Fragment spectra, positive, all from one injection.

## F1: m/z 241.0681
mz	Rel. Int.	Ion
78.9176	0.05
84.9595	0.06
130.9838	0.06
159.0656	0.29	C7H11O4+ (loss of C2H3NaO2)
159.9686	0.07
181.0471	1.00	C7H10NaO4+ (loss of C2H4O2)
241.0680	0.81	C9H14NaO6+ (precursor)
What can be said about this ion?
triacetin, CC(=O)OCC(COC(C)=O)OC(C)=O or a close isomer (C9H14O6, [M+Na]+). Eluted at 2.6 min.
Chance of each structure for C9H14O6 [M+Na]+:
triacetin, CC(=O)OCC(COC(C)=O)OC(C)=O 0.44
not listed 0.56

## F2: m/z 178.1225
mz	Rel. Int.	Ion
58.0655	0.17	C3H8N+ (loss of C8H8O)
84.9375	0.05
88.0217	0.15
91.0541	0.18	C7H7+ (loss of C4H9NO)
96.9375	0.05
119.0490	0.44	C8H7O+ (loss of C3H9N)
140.9509	0.05
142.9673	0.04
155.9747	0.33
178.1222	1.00	C11H16NO+ (precursor)
Best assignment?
Composition C11H16NO+; not identified further. Eluted at 3.8 min.
Chance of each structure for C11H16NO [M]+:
trimethyl(phenacyl)azanium, C[N+](C)(C)CC(=O)c1ccccc1 0.23
(3-formylphenyl)methyl-trimethylazanium, C[N+](C)(C)Cc1cccc(C=O)c1 0.18
(2-formylphenyl)methyl-trimethylazanium, C[N+](C)(C)Cc1ccccc1C=O 0.17
(4-formylphenyl)methyl-trimethylazanium, C[N+](C)(C)Cc1ccc(C=O)cc1 0.04
not listed 0.38

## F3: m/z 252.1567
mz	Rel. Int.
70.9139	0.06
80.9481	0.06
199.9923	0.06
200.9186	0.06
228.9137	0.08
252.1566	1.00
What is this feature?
No confident match or formula. Eluted at 5.1 min.

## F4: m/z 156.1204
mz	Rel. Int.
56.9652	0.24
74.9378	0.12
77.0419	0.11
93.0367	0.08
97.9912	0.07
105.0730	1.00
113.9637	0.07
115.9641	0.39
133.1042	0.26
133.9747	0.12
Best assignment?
No confident match or formula. Eluted at 5.2 min.

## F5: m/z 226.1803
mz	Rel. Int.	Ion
69.0702	0.14	C5H9+ (loss of C8H15NO2)
81.0700	0.35	C6H9+ (loss of C7H15NO2)
83.0856	0.32	C6H11+ (loss of C7H13NO2)
95.0855	0.31	C7H11+ (loss of C6H13NO2)
97.1012	0.22	C7H13+ (loss of C6H11NO2)
107.0854	0.24	C8H11+ (loss of C5H13NO2)
121.1011	0.23	C9H13+ (loss of C4H11NO2)
163.1481	0.40	C12H19+ (loss of CH5NO2)
180.1746	0.90	C12H22N+ (loss of CH2O2)
226.1801	1.00	C13H24NO2+ (precursor)
Identity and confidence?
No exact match. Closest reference: FA 13:1;O2 ([M+H-H2O]+ 227.1642), shifted by -0.9840 (+HN -O). Ion formula C13H24NO2+. Suggests O replaced by NH (such as acid to amide). The link is tentative. Eluted at 5.4 min.

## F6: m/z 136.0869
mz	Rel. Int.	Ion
71.0294	0.16
72.0278	0.06
91.0541	0.12
94.0651	0.06	C6H8N+ (loss of CH2N2)
95.0603	0.28	C5H7N2+ (loss of C2H3N)
95.0855	0.06
96.0557	0.05	C4H6N3+ (loss of C3H4)
96.0680	0.14
109.0761	0.47	C6H9N2+ (loss of HCN)
136.0866	1.00	C7H10N3+ (precursor)
Which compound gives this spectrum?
Composition C7H10N3+; not identified further. Eluted at 6.1 min.

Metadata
Source given for the study: food fermentation metagenome
Acquired on: Q Exactive
Preparation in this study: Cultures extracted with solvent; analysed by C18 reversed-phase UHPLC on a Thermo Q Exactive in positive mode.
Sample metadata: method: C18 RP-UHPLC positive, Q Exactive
Title: cheese cultures - Jan 2018
